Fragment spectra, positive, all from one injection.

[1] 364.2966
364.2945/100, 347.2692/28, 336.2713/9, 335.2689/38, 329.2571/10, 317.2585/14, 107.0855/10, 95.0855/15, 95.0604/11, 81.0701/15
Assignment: Fragments: 347.2692 C21H35N2O2+, 335.2689 C20H35N2O2+, 95.0855 C7H11+, 81.0701 C6H9+. Composition C21H38N3O2+; not identified further. tR 3.3 min.

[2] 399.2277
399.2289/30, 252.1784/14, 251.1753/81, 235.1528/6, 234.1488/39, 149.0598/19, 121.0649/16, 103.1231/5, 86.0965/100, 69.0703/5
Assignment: Fragment formulas: 251.1753 C14H23N2O2+, 86.0965 C5H12N+. C23H31N2O4+; most likely C23H30N2O4 as [M+H]+. No structure assigned. Class: Phenols. tR 3.2 min.

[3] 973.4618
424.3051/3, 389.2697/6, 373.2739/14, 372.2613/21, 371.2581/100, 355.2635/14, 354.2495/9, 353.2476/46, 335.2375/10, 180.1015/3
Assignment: Composition C48H77O16S2+; not identified further. Class: Steroids and steroid derivatives. Another ion of the same compound would help confirm this. tR 3.6 min.

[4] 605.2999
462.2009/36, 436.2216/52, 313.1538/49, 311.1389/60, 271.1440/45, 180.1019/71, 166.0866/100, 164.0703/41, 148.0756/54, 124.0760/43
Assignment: Fragments: 311.1389 C18H19N2O3+, 180.1019 C10H14NO2+, 166.0866 C9H12NO2+. C33H41N4O7+; most likely C33H40N4O7 as [M+H]+. No structure assigned. Class: Tetrapyrroles and derivatives. tR 3.7 min.

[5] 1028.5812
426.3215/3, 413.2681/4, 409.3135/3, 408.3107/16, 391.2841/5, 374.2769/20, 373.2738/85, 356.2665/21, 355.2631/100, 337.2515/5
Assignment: No confident match or formula. tR 3.7 min.

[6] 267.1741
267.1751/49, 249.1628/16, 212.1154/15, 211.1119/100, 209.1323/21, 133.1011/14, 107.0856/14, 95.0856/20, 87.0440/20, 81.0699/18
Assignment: Fragments: 211.1119 C15H15O+, 209.1323 C16H17+, 95.0856 C7H11+. Composition C19H23O+; not identified further. tR 3.4 min.

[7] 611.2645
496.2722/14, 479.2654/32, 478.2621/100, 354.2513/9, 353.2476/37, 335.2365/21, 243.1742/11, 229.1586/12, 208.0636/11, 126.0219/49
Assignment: Peaks explained: 478.2621 C22H40NO10+, 243.1742 C17H23O+, 229.1586 C16H21O+, 208.0636 C7H14NO4S+, 126.0219 C2H8NO3S+. C26H47N2O10S2+; most likely C26H43NO10S2 as [M+NH4]+. No structure assigned. Class: Steroids and steroid derivatives. tR 2.9 min.
Candidates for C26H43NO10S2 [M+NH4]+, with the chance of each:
Taurocholenate sulfate, CC(C=CC(=O)NCCS(=O)(=O)O)C1CCC2C3C(O)CC4CC(OS(=O)(=O)O)CCC4(C)C3CC(O)C12C 0.10
CC(CCC(=O)NCCS(=O)(=O)O)C1CCC2C3C(OS(=O)(=O)O)CC4CC(=O)CCC4(C)C3CC(O)C12C (in silico) 0.07
CC(CCC(=O)NCCS(=O)(=O)O)C1CCC2C3C(O)CC4CC(=O)CCC4(C)C3CC(OS(=O)(=O)O)C12C (in silico) 0.04
not listed 0.79

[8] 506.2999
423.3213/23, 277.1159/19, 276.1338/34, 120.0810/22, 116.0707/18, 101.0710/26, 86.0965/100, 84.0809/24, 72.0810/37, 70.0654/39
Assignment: Fragment formulas: 276.1338 C14H18N3O3+, 101.0710 C4H9N2O+, 86.0965 C5H12N+, 84.0809 C5H10N+, 72.0810 C4H10N+, 70.0654 C4H8N+. C25H40N5O6+; most likely C25H39N5O6 as [M+H]+. No structure assigned. Class: Polypeptides. tR 2.5 min.
Candidates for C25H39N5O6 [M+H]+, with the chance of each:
CCC(C)C(N)C(=O)NC(C(=O)NC(CCC(N)=O)C(=O)NC(Cc1ccccc1)C(=O)O)C(C)C (in silico) 0.20
not listed 0.80

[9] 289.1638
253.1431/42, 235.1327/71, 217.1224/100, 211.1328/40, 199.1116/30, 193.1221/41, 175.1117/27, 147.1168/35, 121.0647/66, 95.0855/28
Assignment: Peaks explained: 253.1431 C14H21O4+, 235.1327 C14H19O3+, 217.1224 C14H17O2+, 121.0647 C8H9O+. C14H25O6+; most likely C14H24O6 as [M+H]+. No structure assigned. tR 2.8 min.
Candidates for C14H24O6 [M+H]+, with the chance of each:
3,10-dihydroxy-4,9-dimethyldodec-6-enedioic acid, CC(CC=CCC(C)C(O)CC(=O)O)C(O)CC(=O)O 0.30
not listed 0.70

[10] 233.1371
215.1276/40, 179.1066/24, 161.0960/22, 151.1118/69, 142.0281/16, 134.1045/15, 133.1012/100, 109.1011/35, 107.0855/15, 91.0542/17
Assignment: Peaks explained: 215.1276 C11H19O4+, 179.1066 C11H15O2+, 161.0960 C11H13O+, 151.1118 C10H15O+, 133.1012 C10H13+, 109.1011 C8H13+. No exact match. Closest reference: Hydroxysebacic acid, O=C(O)CCCCCCC(O)CC(=O)O ([M+H]+ 219.1227), shifted by +14.0157 (+CH2). Ion C11H21O5+, neutral C11H20O5. The formula is firmer than the structure. tR 2.7 min.

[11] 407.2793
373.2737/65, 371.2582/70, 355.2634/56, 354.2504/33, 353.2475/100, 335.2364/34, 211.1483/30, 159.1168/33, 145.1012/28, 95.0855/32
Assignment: Neutral losses: H4O2 (two waters) to 371.2582. Level 3: C24H38O5 | [M+H]+ | CC(CCC(=O)O)C1CCC2C3C(=O)C(O)C4CC(O)CCC4(C)C3CCC12C or isomer. tR 3.4 min.

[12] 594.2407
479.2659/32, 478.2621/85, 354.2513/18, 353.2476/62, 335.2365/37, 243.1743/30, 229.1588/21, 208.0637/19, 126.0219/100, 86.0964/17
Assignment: C26H44NO10S2+; most likely C26H43NO10S2 as [M+H]+. No structure assigned. tR 2.9 min.
Candidates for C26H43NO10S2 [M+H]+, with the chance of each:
CC(CCC(=O)NCCS(=O)(=O)O)C1CCC2C3C(OS(=O)(=O)O)CC4CC(=O)CCC4(C)C3CC(O)C12C (in silico) 0.08
CC(CCC(=O)NCCS(=O)(=O)O)C1CCC2C3C(O)C=C4CC(OS(=O)(=O)O)CCC4(C)C3CC(O)C12C 0.07
CC(CCC(=O)NCCS(=O)(=O)O)C1CCC2C3C(O)CC4CC(=O)CCC4(C)C3CC(OS(=O)(=O)O)C12C (in silico) 0.06
not listed 0.79

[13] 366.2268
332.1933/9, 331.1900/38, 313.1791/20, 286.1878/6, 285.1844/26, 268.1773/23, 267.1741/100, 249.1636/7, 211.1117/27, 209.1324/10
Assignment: C20H32NO5+; most likely C20H28O5 as [M+NH4]+. No structure assigned. Class: Prenol lipids. tR 3.3 min.

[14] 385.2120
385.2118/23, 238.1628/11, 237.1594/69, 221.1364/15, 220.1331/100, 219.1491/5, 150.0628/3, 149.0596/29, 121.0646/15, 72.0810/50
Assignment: Fragment formulas: 237.1594 C13H21N2O2+, 220.1331 C13H18NO2+, 72.0810 C4H10N+. Composition C22H29N2O4+; not identified further. tR 3.0 min.

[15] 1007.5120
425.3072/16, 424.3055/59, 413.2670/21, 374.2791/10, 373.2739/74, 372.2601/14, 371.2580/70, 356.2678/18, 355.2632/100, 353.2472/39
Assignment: No confident match or formula. tR 3.6 min.

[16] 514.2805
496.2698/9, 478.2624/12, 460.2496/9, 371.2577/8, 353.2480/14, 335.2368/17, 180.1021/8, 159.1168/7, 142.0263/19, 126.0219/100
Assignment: Fragment formulas: 353.2480 C24H33O2+, 335.2368 C24H31O+, 126.0219 C2H8NO3S+. Composition C26H44NO7S+; not identified further. tR 3.3 min.

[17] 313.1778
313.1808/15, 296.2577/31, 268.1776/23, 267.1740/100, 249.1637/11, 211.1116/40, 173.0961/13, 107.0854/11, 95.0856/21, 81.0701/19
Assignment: Fragments: 267.1740 C19H23O+, 211.1116 C15H15O+, 95.0856 C7H11+, 81.0701 C6H9+. Composition C20H25O3+; not identified further. tR 3.3 min.

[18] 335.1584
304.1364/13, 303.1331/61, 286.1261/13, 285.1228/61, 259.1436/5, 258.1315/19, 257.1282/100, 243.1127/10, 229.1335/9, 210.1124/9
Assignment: Assigned ions: 303.1331 C16H19N2O4+, 285.1228 C16H17N2O3+, 257.1282 C15H17N2O2+, 243.1127 C14H15N2O2+, 229.1335 C14H17N2O+, 210.1124 C11H16NO3+. C17H23N2O5+; most likely C17H22N2O5 as [M+H]+. No structure assigned. tR 3.0 min.

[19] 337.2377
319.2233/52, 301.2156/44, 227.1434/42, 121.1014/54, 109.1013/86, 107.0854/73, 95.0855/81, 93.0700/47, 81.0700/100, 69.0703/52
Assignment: Fragment formulas: 109.1013 C8H13+, 107.0854 C8H11+, 95.0855 C7H11+, 81.0700 C6H9+. Composition C20H33O4+; not identified further. tR 3.6 min.

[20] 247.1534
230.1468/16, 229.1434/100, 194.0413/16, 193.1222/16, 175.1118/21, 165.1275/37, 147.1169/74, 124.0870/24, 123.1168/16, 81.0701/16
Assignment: Peaks explained: 229.1434 C12H21O4+, 165.1275 C11H17O+, 147.1169 C11H15+. C12H23O5+; most likely C12H22O5 as [M+H]+. No structure assigned. tR 2.9 min.
Candidates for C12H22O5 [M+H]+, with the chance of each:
3-hydroxydodecanedioic acid, O=C(O)CCCCCCCCC(O)CC(=O)O 0.30
6-hydroxydodecanedioic acid, O=C(O)CCCCCC(O)CCCCC(=O)O 0.08
5-hydroxydodecanedioic acid, O=C(O)CCCCCCC(O)CCCC(=O)O 0.05
not listed 0.57

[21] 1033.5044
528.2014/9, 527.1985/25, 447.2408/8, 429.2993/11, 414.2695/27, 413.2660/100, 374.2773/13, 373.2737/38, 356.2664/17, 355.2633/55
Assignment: Unassigned. tR 3.7 min.

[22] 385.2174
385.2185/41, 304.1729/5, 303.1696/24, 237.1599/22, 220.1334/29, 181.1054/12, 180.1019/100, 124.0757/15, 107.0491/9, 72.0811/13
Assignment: No confident match or formula. tR 2.7 min.

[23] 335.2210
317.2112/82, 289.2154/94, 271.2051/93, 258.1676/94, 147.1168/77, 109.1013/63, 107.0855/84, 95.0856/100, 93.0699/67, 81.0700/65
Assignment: Fragments: 289.2154 C19H29O2+, 271.2051 C19H27O+, 95.0856 C7H11+. C20H31O4+; most likely C20H30O4 as [M+H]+. No structure assigned. tR 3.3 min.
Candidates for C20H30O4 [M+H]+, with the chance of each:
Agathic acid, C=C1CCC2C(C)(C(=O)O)CCCC2(C)C1CCC(C)=CC(=O)O 0.12
C=CC1(C)CC(O)C2(CCC3C(C)(C(=O)O)CCCC3(C)C2=O)C1 0.11
CC1(C(=O)O)CCCC2(C)C3CCC4CC3(CCC12)CC4C(=O)O 0.07
not listed 0.70

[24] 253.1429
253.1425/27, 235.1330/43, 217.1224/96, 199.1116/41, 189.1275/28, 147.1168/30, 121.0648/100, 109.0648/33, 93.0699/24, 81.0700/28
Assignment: Fragment formulas: 217.1224 C14H17O2+, 121.0648 C8H9O+. Composition C14H21O4+; not identified further. tR 2.7 min.

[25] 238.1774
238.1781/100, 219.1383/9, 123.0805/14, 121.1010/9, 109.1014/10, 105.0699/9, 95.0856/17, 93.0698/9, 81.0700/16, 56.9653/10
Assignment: Composition C12H25NNaO2+; not identified further. Another ion of the same compound would help confirm this. tR 3.5 min.

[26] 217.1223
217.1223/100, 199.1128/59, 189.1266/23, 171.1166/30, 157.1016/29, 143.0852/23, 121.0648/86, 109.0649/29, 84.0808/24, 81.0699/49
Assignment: Fragment formulas: 199.1128 C14H15O+, 171.1166 C13H15+, 121.0648 C8H9O+, 81.0699 C6H9+. The ion is best explained as C14H17O2+. May be an in-source fragment of scan 24. tR 2.8 min.

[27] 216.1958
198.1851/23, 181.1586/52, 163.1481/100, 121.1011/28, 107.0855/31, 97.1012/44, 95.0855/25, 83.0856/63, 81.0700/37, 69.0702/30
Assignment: Main product ions: 181.1586 C12H21O+, 163.1481 C12H19+, 97.1012 C7H13+, 83.0856 C6H11+. Composition C12H26NO2+; not identified further. Class: Fatty Acyls. tR 3.4 min.

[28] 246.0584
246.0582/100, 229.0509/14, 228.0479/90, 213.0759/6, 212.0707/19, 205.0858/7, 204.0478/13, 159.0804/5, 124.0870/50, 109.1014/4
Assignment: Main product ions: 228.0479 C13H10NOS+, 212.0707 C13H10NO2+, 204.0478 C11H10NOS+, 159.0804 C11H11O+. C13H12NO2S+; most likely C13H11NO2S as [M+H]+. No structure assigned. tR 3.3 min.

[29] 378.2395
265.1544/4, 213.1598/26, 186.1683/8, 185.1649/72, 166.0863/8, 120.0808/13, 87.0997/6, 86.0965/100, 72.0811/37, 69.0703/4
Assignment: Main product ions: 213.1598 C11H21N2O2+, 185.1649 C10H21N2O+, 166.0863 C9H12NO2+, 120.0808 C8H10N+, 86.0965 C5H12N+, 72.0811 C4H10N+. C20H32N3O4+; most likely C20H31N3O4 as [M+H]+. No structure assigned. Class: Polypeptides. tR 2.6 min.
Candidates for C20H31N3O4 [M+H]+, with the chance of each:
Ile-Val-Phe, CCC(C)C(N)C(=O)NC(C(=O)NC(Cc1ccccc1)C(=O)O)C(C)C 0.44
Leu-Val-Phe, CC(C)CC(N)C(=O)NC(C(=O)NC(Cc1ccccc1)C(=O)O)C(C)C 0.04
Val-Ile-Phe, CCC(C)C(NC(=O)C(N)C(C)C)C(=O)NC(Cc1ccccc1)C(=O)O 0.03
not listed 0.49

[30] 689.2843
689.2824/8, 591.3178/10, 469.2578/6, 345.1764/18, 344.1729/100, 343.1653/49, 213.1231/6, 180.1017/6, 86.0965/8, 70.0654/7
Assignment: Fragment formulas: 591.3178 C31H48N2O7P+, 344.1729 C13H30NO7S+. Formula only (level 4): ion C31H50N2O11PS+; adduct uncertain. tR 2.8 min.

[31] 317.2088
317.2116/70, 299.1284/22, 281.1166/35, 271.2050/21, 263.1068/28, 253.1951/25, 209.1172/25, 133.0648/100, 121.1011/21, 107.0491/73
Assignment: Assigned ions: 133.0648 C9H9O+, 107.0491 C7H7O+. Composition C20H29O3+; not identified further. tR 3.6 min.

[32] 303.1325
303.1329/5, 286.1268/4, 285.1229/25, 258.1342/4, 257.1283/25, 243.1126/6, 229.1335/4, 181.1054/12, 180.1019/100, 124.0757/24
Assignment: Peaks explained: 285.1229 C16H17N2O3+, 257.1283 C15H17N2O2+, 243.1126 C14H15N2O2+, 229.1335 C14H17N2O+, 180.1019 C10H14NO2+, 124.0757 C7H10NO+. C16H19N2O4+; most likely C16H18N2O4 as [M+H]+. No structure assigned. tR 3.1 min.
Candidates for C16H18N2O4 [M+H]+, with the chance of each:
C=CC1=C(C)C(=CC2=C(C)C(CCC(=O)O)C(=O)N2)NC1=O 0.17
not listed 0.83

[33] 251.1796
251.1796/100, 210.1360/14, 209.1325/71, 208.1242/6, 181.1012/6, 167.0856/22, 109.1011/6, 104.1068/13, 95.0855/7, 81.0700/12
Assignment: Main product ions: 209.1325 C16H17+, 167.0856 C13H11+, 81.0700 C6H9+. Composition C19H23+; not identified further. tR 3.5 min.

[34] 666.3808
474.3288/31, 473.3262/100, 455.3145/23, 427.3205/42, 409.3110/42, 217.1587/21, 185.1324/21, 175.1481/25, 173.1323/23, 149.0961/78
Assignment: Main product ions: 473.3262 C29H45O5+, 149.0961 C10H13O+. C35H56NO11+; most likely C35H52O11 as [M+NH4]+. No structure assigned. tR 3.5 min.

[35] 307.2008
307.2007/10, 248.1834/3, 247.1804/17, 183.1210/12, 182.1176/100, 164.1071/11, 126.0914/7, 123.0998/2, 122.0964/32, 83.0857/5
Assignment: Peaks explained: 247.1804 C15H23N2O+, 182.1176 C10H16NO2+, 164.1071 C10H14NO+, 126.0914 C7H12NO+, 122.0964 C8H12N+, 83.0857 C6H11+. Best ion formula, uncertain: C17H27N2O3+. tR 3.5 min.

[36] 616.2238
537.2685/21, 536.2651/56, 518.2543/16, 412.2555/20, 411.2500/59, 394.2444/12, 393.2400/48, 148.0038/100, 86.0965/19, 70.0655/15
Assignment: Fragment formulas: 536.2651 C26H43NNaO7S+, 518.2543 C26H41NNaO6S+, 411.2500 C24H36NaO4+, 86.0965 C5H12N+. C26H43NNaO10S2+; most likely C26H43NO10S2 as [M+Na]+. No structure assigned. tR 3.0 min.
Candidates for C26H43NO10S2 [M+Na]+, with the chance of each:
CC(CCC(=O)NCCS(=O)(=O)O)C1CCC2C3C(=O)CC4CC(OS(=O)(=O)O)CCC4(C)C3CC(O)C12C (in silico) 0.07
CC(CCC(=O)NCCS(=O)(=O)O)C1CCC2C3C(OS(=O)(=O)O)CC4CC(=O)CCC4(C)C3CC(O)C12C (in silico) 0.04
not listed 0.89

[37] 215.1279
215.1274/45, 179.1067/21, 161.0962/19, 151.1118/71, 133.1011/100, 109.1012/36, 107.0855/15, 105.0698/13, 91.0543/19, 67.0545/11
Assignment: Fragments: 179.1067 C11H15O2+, 161.0962 C11H13O+, 151.1118 C10H15O+, 133.1011 C10H13+, 109.1012 C8H13+, 91.0543 C7H7+. Composition C11H19O4+; not identified further. tR 2.7 min.

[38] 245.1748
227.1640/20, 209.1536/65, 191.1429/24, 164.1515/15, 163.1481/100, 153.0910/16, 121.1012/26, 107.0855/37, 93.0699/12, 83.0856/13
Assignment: Fragment formulas: 209.1536 C13H21O2+, 163.1481 C12H19+. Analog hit: 3-hydroxylauric acid | CCCCCCCCCC(O)CC(=O)O | [M+H]+ | delta +27.9949 | +CO. So [M+H]+ of C13H24O4. The formula is firmer than the structure. tR 2.4 min.

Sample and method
Source: Mus musculus
Acquired on: Q Exactive
Study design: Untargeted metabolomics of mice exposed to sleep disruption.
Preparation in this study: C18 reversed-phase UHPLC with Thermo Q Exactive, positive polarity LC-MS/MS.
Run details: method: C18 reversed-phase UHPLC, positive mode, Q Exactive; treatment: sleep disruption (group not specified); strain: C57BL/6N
Data set: ONR MouseStudy
MassIVE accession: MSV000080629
